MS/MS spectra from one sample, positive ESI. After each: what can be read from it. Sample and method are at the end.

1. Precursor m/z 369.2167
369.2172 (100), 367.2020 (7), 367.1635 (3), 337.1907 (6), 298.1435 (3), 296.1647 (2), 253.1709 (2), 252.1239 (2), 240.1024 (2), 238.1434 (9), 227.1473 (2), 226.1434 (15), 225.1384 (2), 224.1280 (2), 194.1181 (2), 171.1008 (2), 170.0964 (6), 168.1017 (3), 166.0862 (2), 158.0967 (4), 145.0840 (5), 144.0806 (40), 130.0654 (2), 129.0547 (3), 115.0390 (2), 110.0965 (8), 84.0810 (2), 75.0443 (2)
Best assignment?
C22H28N2O3, [M+H]+: Hirsutine or an isomer (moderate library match). CCC1CN2CCc3c([nH]c4ccccc34)C2CC1C(=COC)C(=O)OC. Class: Alkaloids and derivatives > Corynanthean-type alkaloids. Elutes at 16.5 min.

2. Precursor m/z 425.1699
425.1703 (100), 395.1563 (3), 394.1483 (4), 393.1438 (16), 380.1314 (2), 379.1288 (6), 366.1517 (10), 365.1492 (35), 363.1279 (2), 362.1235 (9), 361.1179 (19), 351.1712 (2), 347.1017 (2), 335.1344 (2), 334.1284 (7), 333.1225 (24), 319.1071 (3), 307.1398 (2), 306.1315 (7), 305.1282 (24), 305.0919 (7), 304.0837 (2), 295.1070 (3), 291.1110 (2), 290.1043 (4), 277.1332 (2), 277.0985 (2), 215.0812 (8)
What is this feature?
Ion C23H25N2O6+, likely [M+H]+ of C23H24N2O6; structure open. Elutes at 16.5 min.

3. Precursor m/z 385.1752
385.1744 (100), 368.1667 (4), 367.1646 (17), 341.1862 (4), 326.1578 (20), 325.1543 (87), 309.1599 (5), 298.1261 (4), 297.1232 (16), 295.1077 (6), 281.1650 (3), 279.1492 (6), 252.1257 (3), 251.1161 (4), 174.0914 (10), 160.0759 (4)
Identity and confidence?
Ion C21H25N2O5+, likely [M+H]+ of C21H24N2O5; structure open. Elutes at 16.5 min.

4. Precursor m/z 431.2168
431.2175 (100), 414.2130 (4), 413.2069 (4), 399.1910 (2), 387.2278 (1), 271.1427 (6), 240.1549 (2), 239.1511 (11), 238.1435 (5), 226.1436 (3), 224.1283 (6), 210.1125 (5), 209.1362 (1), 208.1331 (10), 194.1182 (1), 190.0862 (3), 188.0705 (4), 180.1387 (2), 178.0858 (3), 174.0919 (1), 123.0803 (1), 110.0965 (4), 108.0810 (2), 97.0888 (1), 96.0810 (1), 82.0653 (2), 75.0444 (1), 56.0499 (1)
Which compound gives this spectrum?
Ion C23H31N2O6+, likely [M+H]+ of C23H30N2O6; structure open. Elutes at 16.6 min.

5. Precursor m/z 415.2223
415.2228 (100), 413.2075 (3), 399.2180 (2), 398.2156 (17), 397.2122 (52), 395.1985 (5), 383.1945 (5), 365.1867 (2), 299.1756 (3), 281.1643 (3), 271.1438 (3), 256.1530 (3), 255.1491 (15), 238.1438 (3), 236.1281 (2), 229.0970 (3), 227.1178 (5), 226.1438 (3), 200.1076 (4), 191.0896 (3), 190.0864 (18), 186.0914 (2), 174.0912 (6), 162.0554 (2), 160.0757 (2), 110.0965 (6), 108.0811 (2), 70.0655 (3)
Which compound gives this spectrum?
7-Hydroxymitragynine, CCC1CN2CCC3(O)C(=Nc4cccc(OC)c43)C2CC1C(=COC)C(=O)OC or a close isomer (C23H30N2O5, [M+H]+). Elutes at 16.6 min.
Possible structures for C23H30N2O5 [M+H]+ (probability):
- 0.16 7-Hydroxymitragynine, CCC1CN2CCC3(O)C(=Nc4cccc(OC)c43)C2CC1C(=COC)C(=O)OC
- 0.10 CCC1CN2CCC3C(=Nc4cccc(OC)c43)C2(O)CC1C(=COC)C(=O)OC
- 0.03 C=CC1CN2CCC3(Nc4cccc(OC)c4C3O)C2CC1C(=COC)C(=O)OC (in silico)
- 0.71 none of these

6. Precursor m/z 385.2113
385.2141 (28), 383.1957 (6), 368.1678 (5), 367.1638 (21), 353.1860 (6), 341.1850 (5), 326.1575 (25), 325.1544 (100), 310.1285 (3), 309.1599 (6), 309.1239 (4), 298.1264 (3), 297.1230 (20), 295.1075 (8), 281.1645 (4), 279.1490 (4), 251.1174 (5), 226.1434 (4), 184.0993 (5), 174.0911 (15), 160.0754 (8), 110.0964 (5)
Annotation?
Composition C22H29N2O4+; not identified further. Elutes at 16.6 min.

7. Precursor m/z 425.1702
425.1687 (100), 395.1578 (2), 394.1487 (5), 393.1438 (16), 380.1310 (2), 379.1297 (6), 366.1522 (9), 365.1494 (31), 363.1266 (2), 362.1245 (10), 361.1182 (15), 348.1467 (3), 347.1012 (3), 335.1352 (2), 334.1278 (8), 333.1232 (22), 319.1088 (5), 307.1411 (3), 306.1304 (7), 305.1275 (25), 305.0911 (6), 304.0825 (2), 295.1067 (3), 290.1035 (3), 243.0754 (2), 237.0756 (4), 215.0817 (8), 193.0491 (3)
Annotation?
Ion C23H25N2O6+, likely [M+H]+ of C23H24N2O6; structure open. Elutes at 16.6 min.

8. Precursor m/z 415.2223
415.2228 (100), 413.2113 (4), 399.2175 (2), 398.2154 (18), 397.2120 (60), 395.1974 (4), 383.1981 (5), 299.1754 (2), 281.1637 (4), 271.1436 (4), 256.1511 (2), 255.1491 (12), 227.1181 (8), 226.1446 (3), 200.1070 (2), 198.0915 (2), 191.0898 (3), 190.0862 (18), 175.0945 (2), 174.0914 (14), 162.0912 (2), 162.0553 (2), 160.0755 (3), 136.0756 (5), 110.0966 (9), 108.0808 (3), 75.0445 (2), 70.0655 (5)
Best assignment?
7-Hydroxymitragynine, CCC1CN2CCC3(O)C(=Nc4cccc(OC)c43)C2CC1C(=COC)C(=O)OC or a close isomer (C23H30N2O5, [M+H]+). Elutes at 16.6 min.
Possible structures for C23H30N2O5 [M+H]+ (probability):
- 0.16 7-Hydroxymitragynine, CCC1CN2CCC3(O)C(=Nc4cccc(OC)c43)C2CC1C(=COC)C(=O)OC
- 0.10 CCC1CN2CCC3C(=Nc4cccc(OC)c43)C2(O)CC1C(=COC)C(=O)OC
- 0.03 C=CC1CN2CCC3(Nc4cccc(OC)c4C3O)C2CC1C(=COC)C(=O)OC (in silico)
- 0.71 none of these

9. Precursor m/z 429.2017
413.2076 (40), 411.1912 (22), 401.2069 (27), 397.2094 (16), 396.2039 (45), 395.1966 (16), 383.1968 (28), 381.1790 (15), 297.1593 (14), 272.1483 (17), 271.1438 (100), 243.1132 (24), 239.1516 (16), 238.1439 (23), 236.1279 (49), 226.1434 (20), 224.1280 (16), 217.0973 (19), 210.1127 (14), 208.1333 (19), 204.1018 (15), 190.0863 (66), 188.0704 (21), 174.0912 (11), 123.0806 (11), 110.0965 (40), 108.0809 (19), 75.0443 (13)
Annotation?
Ion C23H29N2O6+, likely [M+H]+ of C23H28N2O6; structure open. Elutes at 16.6 min.

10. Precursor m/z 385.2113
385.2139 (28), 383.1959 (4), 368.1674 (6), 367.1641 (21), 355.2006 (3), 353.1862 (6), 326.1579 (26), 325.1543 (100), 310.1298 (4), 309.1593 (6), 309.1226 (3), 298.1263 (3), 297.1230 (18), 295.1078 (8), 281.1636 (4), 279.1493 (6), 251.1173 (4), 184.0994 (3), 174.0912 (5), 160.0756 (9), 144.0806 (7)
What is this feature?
Composition C22H29N2O4+; not identified further. Elutes at 16.7 min.

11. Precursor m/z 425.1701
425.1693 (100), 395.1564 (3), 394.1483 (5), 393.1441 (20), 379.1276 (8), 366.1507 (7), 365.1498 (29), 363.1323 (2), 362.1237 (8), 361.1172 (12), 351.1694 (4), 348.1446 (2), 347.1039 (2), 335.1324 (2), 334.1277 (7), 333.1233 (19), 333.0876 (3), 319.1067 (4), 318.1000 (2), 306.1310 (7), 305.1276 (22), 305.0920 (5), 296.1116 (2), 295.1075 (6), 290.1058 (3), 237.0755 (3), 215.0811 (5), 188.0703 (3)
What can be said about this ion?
Ion C23H25N2O6+, likely [M+H]+ of C23H24N2O6; structure open. Elutes at 16.7 min.

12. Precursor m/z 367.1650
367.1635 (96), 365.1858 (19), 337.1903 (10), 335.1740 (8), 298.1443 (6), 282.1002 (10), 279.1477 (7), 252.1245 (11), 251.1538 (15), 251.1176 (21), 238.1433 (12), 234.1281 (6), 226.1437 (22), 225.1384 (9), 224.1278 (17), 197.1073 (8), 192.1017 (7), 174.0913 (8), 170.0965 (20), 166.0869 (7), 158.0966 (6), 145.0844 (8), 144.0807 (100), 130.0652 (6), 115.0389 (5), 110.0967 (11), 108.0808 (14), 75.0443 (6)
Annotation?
Ion C21H23N2O4+, likely [M+H]+ of C21H22N2O4; structure open. Elutes at 16.7 min.

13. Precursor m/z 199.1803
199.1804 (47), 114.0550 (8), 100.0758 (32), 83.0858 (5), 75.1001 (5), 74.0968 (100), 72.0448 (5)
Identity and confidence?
Ion C11H23N2O+, likely [M+H]+ of C11H22N2O; structure open. Elutes at 16.7 min.
Possible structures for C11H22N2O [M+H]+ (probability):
- 0.20 3-cyclohexyl-1,1-diethylurea, CCN(CC)C(=O)NC1CCCCC1
- 0.80 none of these

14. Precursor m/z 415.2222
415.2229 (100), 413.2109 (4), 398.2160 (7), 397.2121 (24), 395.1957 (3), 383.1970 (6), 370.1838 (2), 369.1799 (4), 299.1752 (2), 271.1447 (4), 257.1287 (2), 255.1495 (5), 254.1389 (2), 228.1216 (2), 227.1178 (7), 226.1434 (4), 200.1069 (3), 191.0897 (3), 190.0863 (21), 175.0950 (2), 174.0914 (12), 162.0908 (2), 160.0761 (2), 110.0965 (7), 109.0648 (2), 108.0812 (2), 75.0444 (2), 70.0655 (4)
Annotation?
7-Hydroxymitragynine, CCC1CN2CCC3(O)C(=Nc4cccc(OC)c43)C2CC1C(=COC)C(=O)OC or a close isomer (C23H30N2O5, [M+H]+). Elutes at 16.7 min.
Possible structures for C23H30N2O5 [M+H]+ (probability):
- 0.16 7-Hydroxymitragynine, CCC1CN2CCC3(O)C(=Nc4cccc(OC)c43)C2CC1C(=COC)C(=O)OC
- 0.10 CCC1CN2CCC3C(=Nc4cccc(OC)c43)C2(O)CC1C(=COC)C(=O)OC
- 0.03 C=CC1CN2CCC3(Nc4cccc(OC)c4C3O)C2CC1C(=COC)C(=O)OC (in silico)
- 0.71 none of these

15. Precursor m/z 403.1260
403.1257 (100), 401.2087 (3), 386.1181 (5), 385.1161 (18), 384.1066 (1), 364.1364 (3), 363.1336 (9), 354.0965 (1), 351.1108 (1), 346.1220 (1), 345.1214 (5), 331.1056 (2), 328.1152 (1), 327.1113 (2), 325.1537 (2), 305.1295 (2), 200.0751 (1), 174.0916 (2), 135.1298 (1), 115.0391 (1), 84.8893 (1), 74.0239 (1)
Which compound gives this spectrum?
Ion C21H20N2NaO5+, likely [M+Na]+ of C21H20N2O5; structure open. Elutes at 16.7 min.

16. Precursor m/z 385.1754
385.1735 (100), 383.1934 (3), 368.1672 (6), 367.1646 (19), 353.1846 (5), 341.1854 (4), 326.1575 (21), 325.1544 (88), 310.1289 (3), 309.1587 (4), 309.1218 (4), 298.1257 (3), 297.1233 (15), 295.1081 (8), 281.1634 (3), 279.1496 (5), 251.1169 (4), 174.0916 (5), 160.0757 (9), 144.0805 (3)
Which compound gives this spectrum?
Ion C21H25N2O5+, likely [M+H]+ of C21H24N2O5; structure open. Elutes at 16.7 min.

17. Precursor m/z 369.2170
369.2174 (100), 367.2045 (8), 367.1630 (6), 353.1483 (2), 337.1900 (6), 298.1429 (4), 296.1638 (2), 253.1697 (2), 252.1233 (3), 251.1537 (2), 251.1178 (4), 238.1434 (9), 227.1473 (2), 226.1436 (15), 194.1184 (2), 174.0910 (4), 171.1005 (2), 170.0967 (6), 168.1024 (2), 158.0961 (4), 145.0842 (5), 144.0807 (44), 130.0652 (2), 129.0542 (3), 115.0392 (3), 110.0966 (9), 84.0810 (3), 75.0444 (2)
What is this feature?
Tentative: Hirsutine (C22H28N2O3, [M+H]+), C1CN2CC(CC)C(C(=COC)C(=O)OC)CC2c2[nH]c3ccccc3c21, or a close isomer. (Alkaloids and derivatives > Corynanthean-type alkaloids). Elutes at 16.7 min.

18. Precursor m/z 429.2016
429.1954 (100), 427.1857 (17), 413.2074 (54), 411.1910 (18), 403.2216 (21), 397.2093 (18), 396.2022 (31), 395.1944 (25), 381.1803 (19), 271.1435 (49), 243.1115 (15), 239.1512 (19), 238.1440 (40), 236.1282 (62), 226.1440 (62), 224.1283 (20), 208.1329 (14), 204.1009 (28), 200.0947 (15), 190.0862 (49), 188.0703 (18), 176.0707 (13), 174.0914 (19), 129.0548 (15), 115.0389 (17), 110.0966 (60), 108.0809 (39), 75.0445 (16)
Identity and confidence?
Ion C23H29N2O6+, likely [M+H]+ of C23H28N2O6; structure open. Elutes at 16.7 min.

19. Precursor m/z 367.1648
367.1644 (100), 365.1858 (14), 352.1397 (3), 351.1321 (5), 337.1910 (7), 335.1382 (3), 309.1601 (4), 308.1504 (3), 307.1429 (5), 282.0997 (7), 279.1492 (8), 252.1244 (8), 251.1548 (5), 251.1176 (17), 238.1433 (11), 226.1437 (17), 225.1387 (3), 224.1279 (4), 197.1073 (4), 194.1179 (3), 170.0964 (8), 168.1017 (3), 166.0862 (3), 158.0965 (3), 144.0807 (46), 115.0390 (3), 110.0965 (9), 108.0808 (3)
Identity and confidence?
Composition C21H23N2O4+; not identified further. May be an in-source fragment. Elutes at 16.7 min.

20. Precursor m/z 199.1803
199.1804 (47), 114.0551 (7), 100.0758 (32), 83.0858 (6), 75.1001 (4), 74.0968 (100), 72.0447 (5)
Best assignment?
Ion C11H23N2O+, likely [M+H]+ of C11H22N2O; structure open. Class: Organic carbonic acids and derivatives. Elutes at 16.8 min.
Possible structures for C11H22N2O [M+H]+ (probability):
- 0.20 3-cyclohexyl-1,1-diethylurea, CCN(CC)C(=O)NC1CCCCC1
- 0.80 none of these

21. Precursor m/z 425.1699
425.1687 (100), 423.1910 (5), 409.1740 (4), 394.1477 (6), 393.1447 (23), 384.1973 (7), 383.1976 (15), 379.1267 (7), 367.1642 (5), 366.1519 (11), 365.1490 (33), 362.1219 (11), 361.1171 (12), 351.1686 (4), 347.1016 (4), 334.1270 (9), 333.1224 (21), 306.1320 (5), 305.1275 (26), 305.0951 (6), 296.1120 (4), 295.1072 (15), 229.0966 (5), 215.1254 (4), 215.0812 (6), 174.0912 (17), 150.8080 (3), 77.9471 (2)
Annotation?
Ion C23H25N2O6+, likely [M+H]+ of C23H24N2O6; structure open. Elutes at 16.8 min.

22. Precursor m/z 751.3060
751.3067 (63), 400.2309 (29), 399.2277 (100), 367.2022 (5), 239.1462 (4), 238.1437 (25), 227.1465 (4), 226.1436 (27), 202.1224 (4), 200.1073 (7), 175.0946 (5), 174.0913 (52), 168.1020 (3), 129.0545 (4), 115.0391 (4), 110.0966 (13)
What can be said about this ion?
Unknown. Elutes at 16.8 min.

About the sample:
Source: Mitragyna speciosa
MS platform: Q Exactive Plus
Strain: red vein
Method: positive mode, Q Exactive Plus
Material: leaf
Data set: Mitragyna speciosa alkaloid fraction from MeOH crude extract
